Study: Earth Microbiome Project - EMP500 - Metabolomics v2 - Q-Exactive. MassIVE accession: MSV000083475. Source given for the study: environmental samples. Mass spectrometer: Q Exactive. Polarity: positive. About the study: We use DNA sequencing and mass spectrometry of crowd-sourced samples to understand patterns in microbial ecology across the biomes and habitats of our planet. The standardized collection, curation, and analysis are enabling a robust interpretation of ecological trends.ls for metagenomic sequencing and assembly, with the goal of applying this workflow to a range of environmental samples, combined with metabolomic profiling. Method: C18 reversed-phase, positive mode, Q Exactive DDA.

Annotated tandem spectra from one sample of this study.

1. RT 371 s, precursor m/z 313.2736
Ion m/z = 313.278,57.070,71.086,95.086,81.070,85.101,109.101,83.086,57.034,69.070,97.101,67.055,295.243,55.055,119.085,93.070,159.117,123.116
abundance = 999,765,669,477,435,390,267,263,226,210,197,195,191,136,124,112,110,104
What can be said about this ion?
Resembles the [M+H-H2O]+ spectrum of MG 12:0 (m/z 257.2111); the precursor differs by +C4H8. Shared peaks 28, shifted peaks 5. That gives C19H37O3+. Probably C4H8 more (longer chain); the site is not known. The formula is firmer than the structure.
Peaks:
m/z 55.055 C4H7+
m/z 57.034 C3H5O+
m/z 57.070 C4H9+
m/z 67.055 C5H7+
m/z 69.070 C5H9+
m/z 71.086 C5H11+
m/z 81.070 C6H9+
m/z 83.086 C6H11+
m/z 85.101 C6H13+
m/z 93.070 C7H9+
m/z 95.086 C7H11+
m/z 97.101 C7H13+
m/z 109.101 C8H13+
m/z 119.085 C9H11+
m/z 123.116 C9H15+
m/z 159.117 C12H15+

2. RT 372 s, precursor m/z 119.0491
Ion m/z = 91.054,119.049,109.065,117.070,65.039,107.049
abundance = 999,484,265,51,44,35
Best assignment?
The ion is C8H7O+. Estimated probability 1.00.
Peaks:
m/z 65.039 C5H5+
m/z 91.054 C7H7+
m/z 119.049 C8H7O+ (precursor)

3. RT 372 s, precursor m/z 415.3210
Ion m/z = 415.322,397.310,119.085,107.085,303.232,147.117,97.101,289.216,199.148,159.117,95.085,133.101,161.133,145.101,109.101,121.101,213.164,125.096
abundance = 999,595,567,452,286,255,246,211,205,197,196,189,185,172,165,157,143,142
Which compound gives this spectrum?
The ion is C27H43O3+. Estimated probability 1.00.
Peaks:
m/z 95.085 C7H11+
m/z 97.101 C7H13+
m/z 107.085 C8H11+
m/z 109.101 C8H13+
m/z 119.085 C9H11+
m/z 121.101 C9H13+
m/z 125.096 C8H13O+
m/z 133.101 C10H13+
m/z 145.101 C11H13+
m/z 147.117 C11H15+
m/z 159.117 C12H15+
m/z 161.133 C12H17+
m/z 199.148 C15H19+
m/z 213.164 C16H21+
m/z 289.216 C19H29O2+
m/z 303.232 C20H31O2+
m/z 397.310 C27H41O2+
m/z 415.322 C27H43O3+ (precursor)

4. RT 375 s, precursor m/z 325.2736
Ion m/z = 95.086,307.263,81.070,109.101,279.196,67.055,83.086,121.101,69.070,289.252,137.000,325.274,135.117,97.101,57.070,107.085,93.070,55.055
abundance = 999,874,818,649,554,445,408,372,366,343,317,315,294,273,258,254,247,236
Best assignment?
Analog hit: 8-hydroxy-8-(3-octyloxiran-2-yl)octanoic acid | CCCCCCCCC1OC1C(O)CCCCCCC(=O)O | [M+H-H2O]+ | delta +28.0313 | +C2H4. 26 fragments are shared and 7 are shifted. Ion formula C20H37O3+. Reads as C2H4 more (chain two carbons longer, or two methyls). The link is tentative.
Peaks:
m/z 55.055 C4H7+
m/z 57.070 C4H9+
m/z 67.055 C5H7+
m/z 69.070 C5H9+
m/z 81.070 C6H9+
m/z 83.086 C6H11+
m/z 93.070 C7H9+
m/z 95.086 C7H11+
m/z 97.101 C7H13+
m/z 107.085 C8H11+
m/z 109.101 C8H13+
m/z 121.101 C9H13+
m/z 135.117 C10H15+
m/z 289.252 C20H33O+
m/z 307.263 C20H35O2+
m/z 325.274 C20H37O3+ (precursor)

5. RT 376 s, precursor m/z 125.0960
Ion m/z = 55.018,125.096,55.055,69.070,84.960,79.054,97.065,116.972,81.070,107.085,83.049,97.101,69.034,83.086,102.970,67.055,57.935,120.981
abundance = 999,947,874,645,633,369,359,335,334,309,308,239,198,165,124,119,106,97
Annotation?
The ion is C8H13O+. Estimated probability 0.99.
Peaks:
m/z 55.018 C3H3O+
m/z 55.055 C4H7+
m/z 67.055 C5H7+
m/z 69.034 C4H5O+
m/z 69.070 C5H9+
m/z 79.054 C6H7+
m/z 81.070 C6H9+
m/z 83.049 C5H7O+
m/z 83.086 C6H11+
m/z 97.065 C6H9O+
m/z 97.101 C7H13+
m/z 107.085 C8H11+
m/z 125.096 C8H13O+ (precursor)

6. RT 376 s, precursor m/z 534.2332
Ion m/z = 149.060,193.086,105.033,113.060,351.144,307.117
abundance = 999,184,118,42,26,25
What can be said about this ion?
Likely formula C27H32O10 ([M+NH4]+, ion C27H36NO10+). Estimated probability 0.96.
Peaks:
m/z 105.033 C7H5O+
m/z 113.060 C6H9O2+
m/z 149.060 C9H9O2+
m/z 193.086 C11H13O3+
Candidates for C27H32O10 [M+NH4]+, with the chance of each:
0.20 O=C(CCCC(=O)OCCOCCOC(=O)c1ccccc1)OCCOCCOC(=O)c1ccccc1 (in silico)
0.80 other

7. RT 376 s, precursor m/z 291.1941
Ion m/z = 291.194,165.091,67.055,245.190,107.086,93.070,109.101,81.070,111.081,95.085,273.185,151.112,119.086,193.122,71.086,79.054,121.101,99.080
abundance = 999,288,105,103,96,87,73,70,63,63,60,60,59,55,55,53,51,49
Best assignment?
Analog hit: FA 18:4;O | [M+H-H2O]+ | delta +15.9949 | +O. 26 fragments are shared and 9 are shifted. That gives C18H27O3+. Probably an extra oxygen (hydroxylated or oxidized form); the site is not known. The scaffold is a hypothesis.
Peaks:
m/z 67.055 C5H7+
m/z 79.054 C6H7+
m/z 81.070 C6H9+
m/z 93.070 C7H9+
m/z 95.085 C7H11+
m/z 99.080 C6H11O+
m/z 107.086 C8H11+
m/z 109.101 C8H13+
m/z 111.081 C7H11O+
m/z 119.086 C9H11+
m/z 121.101 C9H13+
m/z 151.112 C10H15O+
m/z 165.091 C10H13O2+
m/z 245.190 C17H25O+
m/z 273.185 C18H25O2+
m/z 291.194 C18H27O3+ (precursor)

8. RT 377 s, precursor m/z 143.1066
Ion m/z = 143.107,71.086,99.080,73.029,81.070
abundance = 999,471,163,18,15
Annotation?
The ion is C8H15O2+. Estimated probability 1.00.
Peaks:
m/z 71.086 C5H11+
m/z 99.080 C6H11O+
m/z 143.107 C8H15O2+ (precursor)

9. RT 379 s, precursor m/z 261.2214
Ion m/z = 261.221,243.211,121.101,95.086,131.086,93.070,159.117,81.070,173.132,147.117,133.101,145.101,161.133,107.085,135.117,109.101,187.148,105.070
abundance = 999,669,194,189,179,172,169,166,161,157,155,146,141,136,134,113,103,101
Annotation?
The ion is C18H29O+. Estimated probability 1.00.
Peaks:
m/z 81.070 C6H9+
m/z 93.070 C7H9+
m/z 95.086 C7H11+
m/z 105.070 C8H9+
m/z 107.085 C8H11+
m/z 109.101 C8H13+
m/z 121.101 C9H13+
m/z 131.086 C10H11+
m/z 133.101 C10H13+
m/z 135.117 C10H15+
m/z 145.101 C11H13+
m/z 147.117 C11H15+
m/z 159.117 C12H15+
m/z 161.133 C12H17+
m/z 173.132 C13H17+
m/z 187.148 C14H19+
m/z 243.211 C18H27+
m/z 261.221 C18H29O+ (precursor)

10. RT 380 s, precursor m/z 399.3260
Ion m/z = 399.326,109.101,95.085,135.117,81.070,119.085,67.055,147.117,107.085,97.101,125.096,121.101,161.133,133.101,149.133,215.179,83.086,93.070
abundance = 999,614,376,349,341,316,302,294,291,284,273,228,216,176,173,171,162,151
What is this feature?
The ion is C27H43O2+. Estimated probability 1.00.
Peaks:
m/z 67.055 C5H7+
m/z 81.070 C6H9+
m/z 83.086 C6H11+
m/z 93.070 C7H9+
m/z 95.085 C7H11+
m/z 97.101 C7H13+
m/z 107.085 C8H11+
m/z 109.101 C8H13+
m/z 119.085 C9H11+
m/z 121.101 C9H13+
m/z 125.096 C8H13O+
m/z 133.101 C10H13+
m/z 135.117 C10H15+
m/z 147.117 C11H15+
m/z 149.133 C11H17+
m/z 161.133 C12H17+
m/z 215.179 C16H23+
m/z 399.326 C27H43O2+ (precursor)

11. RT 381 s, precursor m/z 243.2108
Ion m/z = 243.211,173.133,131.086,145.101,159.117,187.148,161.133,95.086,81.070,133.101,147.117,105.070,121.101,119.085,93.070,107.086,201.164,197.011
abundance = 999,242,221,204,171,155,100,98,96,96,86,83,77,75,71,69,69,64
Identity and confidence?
The ion is C18H27+. Estimated probability 1.00.
Peaks:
m/z 81.070 C6H9+
m/z 93.070 C7H9+
m/z 95.086 C7H11+
m/z 105.070 C8H9+
m/z 107.086 C8H11+
m/z 119.085 C9H11+
m/z 121.101 C9H13+
m/z 131.086 C10H11+
m/z 133.101 C10H13+
m/z 145.101 C11H13+
m/z 147.117 C11H15+
m/z 159.117 C12H15+
m/z 161.133 C12H17+
m/z 173.133 C13H17+
m/z 187.148 C14H19+
m/z 201.164 C15H21+
m/z 243.211 C18H27+ (precursor)

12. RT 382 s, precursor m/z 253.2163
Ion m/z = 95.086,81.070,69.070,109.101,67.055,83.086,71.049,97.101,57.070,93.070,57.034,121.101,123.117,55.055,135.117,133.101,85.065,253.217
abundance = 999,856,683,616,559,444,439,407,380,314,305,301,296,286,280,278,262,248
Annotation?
The ion is C16H29O2+. Estimated probability 1.00.
Peaks:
m/z 55.055 C4H7+
m/z 57.034 C3H5O+
m/z 57.070 C4H9+
m/z 67.055 C5H7+
m/z 69.070 C5H9+
m/z 71.049 C4H7O+
m/z 81.070 C6H9+
m/z 83.086 C6H11+
m/z 85.065 C5H9O+
m/z 93.070 C7H9+
m/z 95.086 C7H11+
m/z 97.101 C7H13+
m/z 109.101 C8H13+
m/z 121.101 C9H13+
m/z 123.117 C9H15+
m/z 133.101 C10H13+
m/z 135.117 C10H15+
m/z 253.217 C16H29O2+ (precursor)

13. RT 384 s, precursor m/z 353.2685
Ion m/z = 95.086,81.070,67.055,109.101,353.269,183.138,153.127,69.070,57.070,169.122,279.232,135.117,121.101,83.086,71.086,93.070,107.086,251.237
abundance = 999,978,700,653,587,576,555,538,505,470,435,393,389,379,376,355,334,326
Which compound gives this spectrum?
The ion is C21H37O4+. Estimated probability 1.00.
Peaks:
m/z 57.070 C4H9+
m/z 67.055 C5H7+
m/z 69.070 C5H9+
m/z 71.086 C5H11+
m/z 81.070 C6H9+
m/z 83.086 C6H11+
m/z 93.070 C7H9+
m/z 95.086 C7H11+
m/z 107.086 C8H11+
m/z 109.101 C8H13+
m/z 121.101 C9H13+
m/z 135.117 C10H15+
m/z 153.127 C10H17O+
m/z 169.122 C10H17O2+
m/z 183.138 C11H19O2+
m/z 251.237 C17H31O+
m/z 279.232 C18H31O2+
m/z 353.269 C21H37O4+ (precursor)

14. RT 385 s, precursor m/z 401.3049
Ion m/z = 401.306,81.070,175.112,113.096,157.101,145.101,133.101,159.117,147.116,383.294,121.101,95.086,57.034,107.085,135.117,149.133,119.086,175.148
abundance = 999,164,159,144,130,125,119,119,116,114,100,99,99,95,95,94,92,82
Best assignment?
The ion is C26H41O3+. Estimated probability 1.00.
Peaks:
m/z 57.034 C3H5O+
m/z 81.070 C6H9+
m/z 95.086 C7H11+
m/z 107.085 C8H11+
m/z 113.096 C7H13O+
m/z 119.086 C9H11+
m/z 121.101 C9H13+
m/z 133.101 C10H13+
m/z 135.117 C10H15+
m/z 145.101 C11H13+
m/z 147.116 C11H15+
m/z 149.133 C11H17+
m/z 157.101 C12H13+
m/z 159.117 C12H15+
m/z 175.112 C12H15O+
m/z 175.148 C13H19+
m/z 383.294 C26H39O2+
m/z 401.306 C26H41O3+ (precursor)
Candidates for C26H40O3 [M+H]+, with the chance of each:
0.13 CCC(=O)CCC(C)C1CCC2C3C(=O)C=C4CC(O)CCC4(C)C3CCC12C (in silico)
0.09 CCC(=O)CCC(C)C1CCC2C3CCC4=CC(=O)CCC4(C)C3(O)CCC12C
0.09 Inecalcitol, CC(CC#CC(C)(C)O)C1CCC2C(=CC=C3CC(O)CC(O)C3)CCCC21C
0.05 C=C1C(O)CC(=CC=C2CCCC3(C)C2CCC3C(C)CCC(=O)CC)CC1O
0.64 other

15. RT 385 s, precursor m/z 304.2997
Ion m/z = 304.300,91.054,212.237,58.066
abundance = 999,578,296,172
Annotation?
The ion is C21H38N+. Estimated probability 1.00.
Peaks:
m/z 58.066 C3H8N+
m/z 91.054 C7H7+
m/z 212.237 C14H30N+
m/z 304.300 C21H38N+ (precursor)

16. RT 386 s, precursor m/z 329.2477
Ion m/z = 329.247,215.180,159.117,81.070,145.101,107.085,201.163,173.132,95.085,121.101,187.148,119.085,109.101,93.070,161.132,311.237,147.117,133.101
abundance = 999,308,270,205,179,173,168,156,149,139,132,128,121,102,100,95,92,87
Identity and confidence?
The ion is C22H33O2+. Estimated probability 1.00.
Peaks:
m/z 81.070 C6H9+
m/z 93.070 C7H9+
m/z 95.085 C7H11+
m/z 107.085 C8H11+
m/z 109.101 C8H13+
m/z 119.085 C9H11+
m/z 121.101 C9H13+
m/z 133.101 C10H13+
m/z 145.101 C11H13+
m/z 147.117 C11H15+
m/z 159.117 C12H15+
m/z 161.132 C12H17+
m/z 173.132 C13H17+
m/z 187.148 C14H19+
m/z 201.163 C15H21+
m/z 215.180 C16H23+
m/z 311.237 C22H31O+
m/z 329.247 C22H33O2+ (precursor)

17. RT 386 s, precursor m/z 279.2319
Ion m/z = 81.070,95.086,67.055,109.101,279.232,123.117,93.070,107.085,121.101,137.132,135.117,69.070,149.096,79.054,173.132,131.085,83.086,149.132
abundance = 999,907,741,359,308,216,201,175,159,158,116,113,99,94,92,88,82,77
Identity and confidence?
The ion is C18H31O2+. Estimated probability 1.00.
Peaks:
m/z 67.055 C5H7+
m/z 69.070 C5H9+
m/z 79.054 C6H7+
m/z 81.070 C6H9+
m/z 83.086 C6H11+
m/z 93.070 C7H9+
m/z 95.086 C7H11+
m/z 107.085 C8H11+
m/z 109.101 C8H13+
m/z 121.101 C9H13+
m/z 123.117 C9H15+
m/z 131.085 C10H11+
m/z 135.117 C10H15+
m/z 137.132 C10H17+
m/z 149.096 C10H13O+
m/z 149.132 C11H17+
m/z 279.232 C18H31O2+ (precursor)

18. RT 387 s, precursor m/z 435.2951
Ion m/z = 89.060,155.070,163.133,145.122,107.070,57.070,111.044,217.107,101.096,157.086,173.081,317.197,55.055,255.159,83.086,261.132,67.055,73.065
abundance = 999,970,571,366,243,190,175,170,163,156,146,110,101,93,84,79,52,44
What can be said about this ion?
[M+H]+ of Bis[2-(2-butoxyethoxy)ethyl] hexandioate (C22H42O8); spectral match. CCCCOCCOCCOC(=O)CCCCC(=O)OCCOCCOCCCC.
Peaks:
m/z 55.055 C4H7+
m/z 57.070 C4H9+
m/z 67.055 C5H7+
m/z 73.065 C4H9O+
m/z 83.086 C6H11+
m/z 89.060 C4H9O2+
m/z 101.096 C6H13O+
m/z 107.070 C4H11O3+
m/z 111.044 C6H7O2+
m/z 145.122 C8H17O2+
m/z 155.070 C8H11O3+
m/z 157.086 C8H13O3+
m/z 163.133 C8H19O3+
m/z 173.081 C8H13O4+
m/z 217.107 C10H17O5+

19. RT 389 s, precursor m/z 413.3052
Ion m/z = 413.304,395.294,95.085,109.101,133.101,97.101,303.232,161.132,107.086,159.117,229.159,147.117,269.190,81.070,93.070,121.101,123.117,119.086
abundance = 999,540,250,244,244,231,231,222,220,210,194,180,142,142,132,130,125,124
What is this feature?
The ion is C27H41O3+. Estimated probability 1.00.
Peaks:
m/z 81.070 C6H9+
m/z 93.070 C7H9+
m/z 95.085 C7H11+
m/z 97.101 C7H13+
m/z 107.086 C8H11+
m/z 109.101 C8H13+
m/z 119.086 C9H11+
m/z 121.101 C9H13+
m/z 123.117 C9H15+
m/z 133.101 C10H13+
m/z 147.117 C11H15+
m/z 159.117 C12H15+
m/z 161.132 C12H17+
m/z 229.159 C16H21O+
m/z 269.190 C19H25O+
m/z 303.232 C20H31O2+
m/z 395.294 C27H39O2+
m/z 413.304 C27H41O3+ (precursor)

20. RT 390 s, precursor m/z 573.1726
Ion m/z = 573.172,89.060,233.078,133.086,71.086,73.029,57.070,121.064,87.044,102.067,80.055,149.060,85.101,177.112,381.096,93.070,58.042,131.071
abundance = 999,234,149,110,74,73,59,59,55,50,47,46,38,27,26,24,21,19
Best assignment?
Likely formula C30H30O10 ([M+Na]+, ion C30H30NaO10+). Another ion of the same compound would help confirm this. Estimated probability 0.92.
Peaks:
m/z 57.070 C4H9+
m/z 71.086 C5H11+
m/z 73.029 C3H5O2+
m/z 85.101 C6H13+
m/z 87.044 C4H7O2+
m/z 89.060 C4H9O2+
m/z 93.070 C7H9+
m/z 121.064 C8H9O+
m/z 131.071 C6H11O3+
m/z 133.086 C6H13O3+
m/z 149.060 C9H9O2+
m/z 177.112 C8H17O4+
m/z 233.078 C11H14NaO4+
m/z 381.096 C21H17O7+
m/z 573.172 C30H30NaO10+ (precursor)

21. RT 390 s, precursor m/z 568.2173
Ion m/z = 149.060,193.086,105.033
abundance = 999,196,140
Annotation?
Likely formula C30H30O10 ([M+NH4]+, ion C30H34NO10+). Estimated probability 0.99.
Peaks:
m/z 105.033 C7H5O+
m/z 149.060 C9H9O2+
m/z 193.086 C11H13O3+
Candidates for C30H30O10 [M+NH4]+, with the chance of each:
0.19 O=C(OCCOCCOC(=O)c1ccccc1C(=O)OCCOCCOC(=O)c1ccccc1)c1ccccc1 (in silico)
0.81 other

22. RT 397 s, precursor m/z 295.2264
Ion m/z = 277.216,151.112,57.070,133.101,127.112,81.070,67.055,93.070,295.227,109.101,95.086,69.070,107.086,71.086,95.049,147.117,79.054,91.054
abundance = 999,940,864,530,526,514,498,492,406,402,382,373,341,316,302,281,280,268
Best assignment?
Likely formula C18H30O3 ([M+H]+, ion C18H31O3+). Estimated probability 0.84.
Peaks:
m/z 57.070 C4H9+
m/z 67.055 C5H7+
m/z 69.070 C5H9+
m/z 71.086 C5H11+
m/z 79.054 C6H7+
m/z 81.070 C6H9+
m/z 91.054 C7H7+
m/z 93.070 C7H9+
m/z 95.049 C6H7O+
m/z 95.086 C7H11+
m/z 107.086 C8H11+
m/z 109.101 C8H13+
m/z 127.112 C8H15O+
m/z 133.101 C10H13+
m/z 147.117 C11H15+
m/z 151.112 C10H15O+
m/z 277.216 C18H29O2+
m/z 295.227 C18H31O3+ (precursor)

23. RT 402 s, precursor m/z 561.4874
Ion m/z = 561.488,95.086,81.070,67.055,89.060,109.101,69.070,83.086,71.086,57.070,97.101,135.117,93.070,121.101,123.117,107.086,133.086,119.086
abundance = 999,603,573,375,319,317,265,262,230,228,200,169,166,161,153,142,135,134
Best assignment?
Ion formula probably C36H65O4+. Estimated probability 0.56.
Peaks:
m/z 57.070 C4H9+
m/z 67.055 C5H7+
m/z 69.070 C5H9+
m/z 71.086 C5H11+
m/z 81.070 C6H9+
m/z 83.086 C6H11+
m/z 93.070 C7H9+
m/z 95.086 C7H11+
m/z 97.101 C7H13+
m/z 107.086 C8H11+
m/z 109.101 C8H13+
m/z 119.086 C9H11+
m/z 121.101 C9H13+
m/z 123.117 C9H15+
m/z 135.117 C10H15+
m/z 561.488 C36H65O4+ (precursor)

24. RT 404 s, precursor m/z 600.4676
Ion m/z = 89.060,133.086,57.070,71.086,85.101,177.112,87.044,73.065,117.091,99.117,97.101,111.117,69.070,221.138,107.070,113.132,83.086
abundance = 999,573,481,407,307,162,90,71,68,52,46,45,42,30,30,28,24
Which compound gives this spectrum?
[M+NH4]+, C30H62O10, C(O)COCCOCCOCCOCCOCCOCCOCCOCCOCCCCCCCCCCCC, Polidocanol [level 2] Branching and double-bond position are not determined by this spectrum.
Peaks:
m/z 57.070 C4H9+
m/z 69.070 C5H9+
m/z 71.086 C5H11+
m/z 73.065 C4H9O+
m/z 83.086 C6H11+
m/z 85.101 C6H13+
m/z 87.044 C4H7O2+
m/z 89.060 C4H9O2+
m/z 97.101 C7H13+
m/z 99.117 C7H15+
m/z 107.070 C4H11O3+
m/z 111.117 C8H15+
m/z 113.132 C8H17+
m/z 117.091 C6H13O2+
m/z 133.086 C6H13O3+
m/z 177.112 C8H17O4+
m/z 221.138 C10H21O5+

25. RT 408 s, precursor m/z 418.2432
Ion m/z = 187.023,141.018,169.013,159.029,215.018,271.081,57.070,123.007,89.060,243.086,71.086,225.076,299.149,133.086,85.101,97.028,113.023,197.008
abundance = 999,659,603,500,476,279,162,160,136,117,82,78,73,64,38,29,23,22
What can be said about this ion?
Likely formula C20H32O8 ([M+NH4]+, ion C20H36NO8+). Estimated probability 0.97.
Peaks:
m/z 57.070 C4H9+
m/z 71.086 C5H11+
m/z 89.060 C4H9O2+
m/z 133.086 C6H13O3+
m/z 141.018 C6H5O4+
m/z 159.029 C6H7O5+
m/z 169.013 C7H5O5+
m/z 187.023 C7H7O6+
m/z 215.018 C8H7O7+
m/z 225.076 C11H13O5+
m/z 243.086 C11H15O6+
m/z 299.149 C15H23O6+

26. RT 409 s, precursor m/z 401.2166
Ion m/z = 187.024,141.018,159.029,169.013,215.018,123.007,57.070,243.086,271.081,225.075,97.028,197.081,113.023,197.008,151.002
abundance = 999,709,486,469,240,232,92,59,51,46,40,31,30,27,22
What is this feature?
Likely formula C20H32O8 ([M+H]+, ion C20H33O8+). Estimated probability 0.98.
Peaks:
m/z 57.070 C4H9+
m/z 97.028 C5H5O2+
m/z 141.018 C6H5O4+
m/z 159.029 C6H7O5+
m/z 169.013 C7H5O5+
m/z 187.024 C7H7O6+
m/z 215.018 C8H7O7+
m/z 225.075 C11H13O5+
m/z 243.086 C11H15O6+
m/z 271.081 C12H15O7+

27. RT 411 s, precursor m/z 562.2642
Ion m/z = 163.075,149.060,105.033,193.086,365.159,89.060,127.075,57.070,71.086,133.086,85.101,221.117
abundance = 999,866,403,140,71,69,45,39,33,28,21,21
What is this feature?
Likely formula C29H36O10 ([M+NH4]+, ion C29H40NO10+). Likely class: Benzene and substituted derivatives. Estimated probability 0.90.
Peaks:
m/z 89.060 C4H9O2+
m/z 105.033 C7H5O+
m/z 127.075 C7H11O2+
m/z 149.060 C9H9O2+
m/z 163.075 C10H11O2+
m/z 193.086 C11H13O3+
m/z 365.159 C19H25O7+

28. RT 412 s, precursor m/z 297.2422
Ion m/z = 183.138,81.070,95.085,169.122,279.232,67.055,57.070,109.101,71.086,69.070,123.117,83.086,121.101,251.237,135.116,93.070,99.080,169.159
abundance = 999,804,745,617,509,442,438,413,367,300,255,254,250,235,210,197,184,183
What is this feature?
The ion is C18H33O3+. Estimated probability 1.00.
Peaks:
m/z 57.070 C4H9+
m/z 67.055 C5H7+
m/z 69.070 C5H9+
m/z 71.086 C5H11+
m/z 81.070 C6H9+
m/z 83.086 C6H11+
m/z 93.070 C7H9+
m/z 95.085 C7H11+
m/z 99.080 C6H11O+
m/z 109.101 C8H13+
m/z 121.101 C9H13+
m/z 123.117 C9H15+
m/z 135.116 C10H15+
m/z 169.122 C10H17O2+
m/z 169.159 C11H21O+
m/z 183.138 C11H19O2+
m/z 251.237 C17H31O+
m/z 279.232 C18H31O2+

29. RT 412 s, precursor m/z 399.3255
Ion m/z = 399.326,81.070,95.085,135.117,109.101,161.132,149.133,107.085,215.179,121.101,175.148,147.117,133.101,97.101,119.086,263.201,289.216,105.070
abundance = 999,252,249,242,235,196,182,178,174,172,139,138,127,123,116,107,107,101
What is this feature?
Level 3: related to the [M+H-2H2O]+ ion of ChenoDeoxyCholic acid, CC(CCC(=O)O)C1CCC2C3C(O)CC4CC(O)CCC4(C)C3CCC12C, with +C3H6 (+42.0470 Da). (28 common, 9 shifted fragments) Ion formula C27H43O2+. The formula is firmer than the structure.
Peaks:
m/z 81.070 C6H9+
m/z 95.085 C7H11+
m/z 97.101 C7H13+
m/z 105.070 C8H9+
m/z 107.085 C8H11+
m/z 109.101 C8H13+
m/z 119.086 C9H11+
m/z 121.101 C9H13+
m/z 133.101 C10H13+
m/z 135.117 C10H15+
m/z 147.117 C11H15+
m/z 149.133 C11H17+
m/z 161.132 C12H17+
m/z 175.148 C13H19+
m/z 215.179 C16H23+
m/z 263.201 C17H27O2+
m/z 289.216 C19H29O2+
m/z 399.326 C27H43O2+ (precursor)
